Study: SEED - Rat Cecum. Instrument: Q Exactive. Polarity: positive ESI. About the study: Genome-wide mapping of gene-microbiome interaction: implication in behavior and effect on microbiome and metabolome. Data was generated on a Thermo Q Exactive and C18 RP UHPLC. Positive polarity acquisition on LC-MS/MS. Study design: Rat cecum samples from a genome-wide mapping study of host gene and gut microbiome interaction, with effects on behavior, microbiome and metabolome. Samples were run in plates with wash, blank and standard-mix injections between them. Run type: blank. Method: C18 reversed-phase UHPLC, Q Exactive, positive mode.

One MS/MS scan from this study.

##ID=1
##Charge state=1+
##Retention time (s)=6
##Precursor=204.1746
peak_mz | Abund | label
204.175 | 100 | precursor
162.127 | 10 | C11H16N+ (C3H6 lost)
160.083 | 2 | 
148.111 | 3 | C10H14N+ (C4H8 lost)
-> The ion is C14H22N+.
